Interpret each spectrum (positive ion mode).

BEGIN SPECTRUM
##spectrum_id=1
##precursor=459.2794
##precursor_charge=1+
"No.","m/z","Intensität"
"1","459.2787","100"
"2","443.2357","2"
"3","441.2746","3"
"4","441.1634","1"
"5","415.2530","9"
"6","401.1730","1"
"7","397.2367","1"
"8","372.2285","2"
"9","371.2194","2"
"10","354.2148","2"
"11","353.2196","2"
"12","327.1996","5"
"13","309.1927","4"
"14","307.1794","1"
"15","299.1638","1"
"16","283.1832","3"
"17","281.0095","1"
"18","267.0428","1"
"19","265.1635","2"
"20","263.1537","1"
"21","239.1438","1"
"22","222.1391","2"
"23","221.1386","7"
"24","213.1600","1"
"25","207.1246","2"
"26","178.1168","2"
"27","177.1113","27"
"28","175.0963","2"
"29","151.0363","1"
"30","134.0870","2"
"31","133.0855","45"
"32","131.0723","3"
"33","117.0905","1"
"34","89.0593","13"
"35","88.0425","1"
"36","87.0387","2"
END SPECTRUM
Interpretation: Level 3: C20H42O11 | [M+H]+ | decaethylene glycol or isomer | OCCOCCOCCOCCOCCOCCOCCOCCOCCOCCO. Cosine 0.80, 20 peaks. tR 163 s.
Assigned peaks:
  89.0593 = C4H9O2+
  117.0905 = C6H13O2+
  133.0855 = C6H13O3+
  175.0963 = C8H15O4+
  177.1113 = C8H17O4+
  221.1386 = C10H21O5+
  265.1635 = C12H25O6+
  309.1927 = C14H29O7+
  327.1996 = C14H31O8+
  353.2196 = C16H33O8+
  415.2530 = C18H39O10+
  459.2787 = precursor

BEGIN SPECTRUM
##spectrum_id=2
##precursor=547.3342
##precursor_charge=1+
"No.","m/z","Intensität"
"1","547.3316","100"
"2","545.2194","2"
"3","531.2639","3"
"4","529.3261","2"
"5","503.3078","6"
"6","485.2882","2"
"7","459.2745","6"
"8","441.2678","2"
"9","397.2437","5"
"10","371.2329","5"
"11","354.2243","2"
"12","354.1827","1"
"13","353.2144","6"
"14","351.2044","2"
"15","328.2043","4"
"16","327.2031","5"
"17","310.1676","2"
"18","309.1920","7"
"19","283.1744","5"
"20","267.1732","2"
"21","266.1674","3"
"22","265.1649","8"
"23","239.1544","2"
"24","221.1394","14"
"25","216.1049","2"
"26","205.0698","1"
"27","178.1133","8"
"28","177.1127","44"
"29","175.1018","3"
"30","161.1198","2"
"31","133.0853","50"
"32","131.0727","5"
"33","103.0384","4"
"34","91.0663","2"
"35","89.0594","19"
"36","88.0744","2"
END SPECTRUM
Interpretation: The ion is C24H51O13+. tR 170 s.
Assigned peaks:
  89.0594 = C4H9O2+
  103.0384 = C4H7O3+
  133.0853 = C6H13O3+
  177.1127 = C8H17O4+
  221.1394 = C10H21O5+
  265.1649 = C12H25O6+
  283.1744 = C12H27O7+
  309.1920 = C14H29O7+
  327.2031 = C14H31O8+
  397.2437 = C18H37O9+
  441.2678 = C20H41O10+
  503.3078 = C22H47O12+
  547.3316 = precursor

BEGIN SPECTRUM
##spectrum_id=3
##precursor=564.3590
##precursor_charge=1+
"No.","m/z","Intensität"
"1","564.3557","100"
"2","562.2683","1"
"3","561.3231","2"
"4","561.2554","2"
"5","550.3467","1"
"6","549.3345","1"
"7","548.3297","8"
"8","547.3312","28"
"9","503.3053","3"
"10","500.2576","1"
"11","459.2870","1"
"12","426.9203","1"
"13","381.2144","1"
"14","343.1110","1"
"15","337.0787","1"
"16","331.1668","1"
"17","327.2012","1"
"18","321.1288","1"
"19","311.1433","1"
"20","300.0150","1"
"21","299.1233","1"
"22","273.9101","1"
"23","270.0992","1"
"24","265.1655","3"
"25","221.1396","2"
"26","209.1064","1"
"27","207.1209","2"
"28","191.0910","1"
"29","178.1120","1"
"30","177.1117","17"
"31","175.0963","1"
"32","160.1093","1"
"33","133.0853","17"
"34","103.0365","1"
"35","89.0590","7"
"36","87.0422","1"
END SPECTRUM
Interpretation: The ion is C24H54NO13+. Likely class: Organooxygen compounds. tR 170 s.
Assigned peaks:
  89.0590 = C4H9O2+
  133.0853 = C6H13O3+
  177.1117 = C8H17O4+
  191.0910 = C8H15O5+
  221.1396 = C10H21O5+
  265.1655 = C12H25O6+
  327.2012 = C14H31O8+
  503.3053 = C22H47O12+
  547.3312 = C24H51O13+
  548.3297 = C23H50NO13+
  564.3557 = precursor

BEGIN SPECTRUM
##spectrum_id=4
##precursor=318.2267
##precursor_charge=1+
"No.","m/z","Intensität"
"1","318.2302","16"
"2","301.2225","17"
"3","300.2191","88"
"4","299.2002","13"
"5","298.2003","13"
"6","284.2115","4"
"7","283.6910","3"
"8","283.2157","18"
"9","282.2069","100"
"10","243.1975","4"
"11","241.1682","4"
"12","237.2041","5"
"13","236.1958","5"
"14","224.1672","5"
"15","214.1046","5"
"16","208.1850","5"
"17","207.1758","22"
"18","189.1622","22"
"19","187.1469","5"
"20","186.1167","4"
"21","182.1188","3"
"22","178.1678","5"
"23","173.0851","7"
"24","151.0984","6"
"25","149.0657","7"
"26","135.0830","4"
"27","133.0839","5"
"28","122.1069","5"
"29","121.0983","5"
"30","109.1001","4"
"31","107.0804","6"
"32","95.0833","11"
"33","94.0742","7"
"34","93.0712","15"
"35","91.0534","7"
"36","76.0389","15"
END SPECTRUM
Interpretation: Likely formula C16H31NO5 ([M+H]+, ion C16H32NO5+). tR 194 s.
Assigned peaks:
  76.0389 = C2H6NO2+
  91.0534 = C7H7+
  93.0712 = C7H9+
  109.1001 = C8H13+
  187.1469 = C14H19+
  207.1758 = C14H23O+
  282.2069 = C16H28NO3+
  300.2191 = C16H30NO4+
  318.2302 = precursor

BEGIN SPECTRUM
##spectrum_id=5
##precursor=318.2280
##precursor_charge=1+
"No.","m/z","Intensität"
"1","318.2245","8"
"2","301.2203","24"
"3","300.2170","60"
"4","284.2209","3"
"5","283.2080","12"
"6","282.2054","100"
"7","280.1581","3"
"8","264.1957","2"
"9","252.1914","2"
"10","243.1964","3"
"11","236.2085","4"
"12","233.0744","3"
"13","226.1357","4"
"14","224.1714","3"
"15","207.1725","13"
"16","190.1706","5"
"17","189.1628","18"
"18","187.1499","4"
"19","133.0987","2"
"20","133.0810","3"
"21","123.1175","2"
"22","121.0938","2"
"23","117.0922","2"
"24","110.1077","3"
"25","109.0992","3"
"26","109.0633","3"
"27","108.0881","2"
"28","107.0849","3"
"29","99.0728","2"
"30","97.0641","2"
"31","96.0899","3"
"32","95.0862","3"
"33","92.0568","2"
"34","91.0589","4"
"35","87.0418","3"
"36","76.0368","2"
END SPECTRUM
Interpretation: Likely formula C16H31NO5 ([M+H]+, ion C16H32NO5+). tR 197 s.
Assigned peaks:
  189.1628 = C14H21+
  282.2054 = C16H28NO3+
  300.2170 = C16H30NO4+
  318.2245 = precursor

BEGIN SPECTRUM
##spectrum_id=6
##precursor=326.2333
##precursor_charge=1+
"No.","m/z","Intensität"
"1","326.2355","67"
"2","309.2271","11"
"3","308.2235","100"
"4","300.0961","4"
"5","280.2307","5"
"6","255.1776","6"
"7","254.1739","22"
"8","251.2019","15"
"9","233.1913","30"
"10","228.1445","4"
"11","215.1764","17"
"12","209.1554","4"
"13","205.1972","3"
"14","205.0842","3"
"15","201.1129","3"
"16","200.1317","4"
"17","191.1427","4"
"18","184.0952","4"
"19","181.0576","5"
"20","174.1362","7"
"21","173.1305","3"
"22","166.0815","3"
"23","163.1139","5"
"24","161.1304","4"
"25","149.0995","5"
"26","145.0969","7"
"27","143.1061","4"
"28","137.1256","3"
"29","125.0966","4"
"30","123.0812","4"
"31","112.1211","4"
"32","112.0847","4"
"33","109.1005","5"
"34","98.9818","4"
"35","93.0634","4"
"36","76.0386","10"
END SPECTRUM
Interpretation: The ion is C18H32NO4+. tR 222 s.
Assigned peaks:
  76.0386 = C2H6NO2+
  109.1005 = C8H13+
  191.1427 = C13H19O+
  233.1913 = C16H25O+
  251.2019 = C16H27O2+
  254.1739 = C14H24NO3+
  308.2235 = C18H30NO3+
  326.2355 = precursor

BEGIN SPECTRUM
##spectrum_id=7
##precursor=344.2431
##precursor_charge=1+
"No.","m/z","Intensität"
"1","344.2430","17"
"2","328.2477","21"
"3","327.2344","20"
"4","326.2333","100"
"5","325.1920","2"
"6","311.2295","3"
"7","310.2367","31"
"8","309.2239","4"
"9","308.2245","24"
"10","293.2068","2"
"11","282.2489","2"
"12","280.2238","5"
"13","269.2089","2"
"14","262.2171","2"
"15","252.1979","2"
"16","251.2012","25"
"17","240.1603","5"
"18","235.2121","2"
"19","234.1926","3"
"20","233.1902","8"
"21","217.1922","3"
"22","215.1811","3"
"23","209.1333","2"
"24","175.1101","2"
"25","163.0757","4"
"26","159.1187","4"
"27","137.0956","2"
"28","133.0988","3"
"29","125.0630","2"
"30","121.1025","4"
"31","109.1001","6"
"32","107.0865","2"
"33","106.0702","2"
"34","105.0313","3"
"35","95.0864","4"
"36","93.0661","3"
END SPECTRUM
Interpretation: Likely formula C18H33NO5 ([M+H]+, ion C18H34NO5+). tR 230 s.
Assigned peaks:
  109.1001 = C8H13+
  233.1902 = C16H25O+
  240.1603 = C13H22NO3+
  251.2012 = C16H27O2+
  308.2245 = C18H30NO3+
  326.2333 = C18H32NO4+
  344.2430 = precursor
Possible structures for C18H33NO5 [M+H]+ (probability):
  16-(carboxymethylamino)-16-oxohexadecanoic acid, O=C(O)CCCCCCCCCCCCCCC(=O)NCC(=O)O (in silico) (9%)
  O=C(O)CNC(=O)CCCCCCCCC(=O)CCCCCCO (in silico) (5%)
  other (86%)

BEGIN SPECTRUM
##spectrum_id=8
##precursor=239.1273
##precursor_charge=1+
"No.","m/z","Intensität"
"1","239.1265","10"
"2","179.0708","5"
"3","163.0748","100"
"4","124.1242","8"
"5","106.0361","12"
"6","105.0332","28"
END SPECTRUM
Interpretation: Likely formula C13H18O4 ([M+H]+, ion C13H19O4+). tR 242 s.
Assigned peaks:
  105.0332 = C7H5O+
  163.0748 = C10H11O2+
  179.0708 = C10H11O3+
  239.1265 = precursor
Possible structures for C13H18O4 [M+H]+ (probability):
  2-(1-hydroxypropan-2-yloxy)propyl benzoate, CC(CO)OC(C)COC(=O)c1ccccc1 (11%)
  1-(1-hydroxypropan-2-yloxy)propan-2-yl benzoate, CC(CO)OCC(C)OC(=O)c1ccccc1 (5%)
  2-(2-hydroxypropoxy)propyl benzoate, CC(O)COC(C)COC(=O)c1ccccc1 (4%)
  other (80%)

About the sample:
Sample origin: Homo sapiens
Mass spectrometer: maXis
Preparation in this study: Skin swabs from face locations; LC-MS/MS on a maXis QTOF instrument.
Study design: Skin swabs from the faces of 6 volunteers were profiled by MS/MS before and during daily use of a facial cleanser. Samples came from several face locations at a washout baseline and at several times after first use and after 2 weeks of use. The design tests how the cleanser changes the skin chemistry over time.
Sample: time: day 14, 24 hours after use; treatment: Colgate facial cleanser; material: facial skin swab
Data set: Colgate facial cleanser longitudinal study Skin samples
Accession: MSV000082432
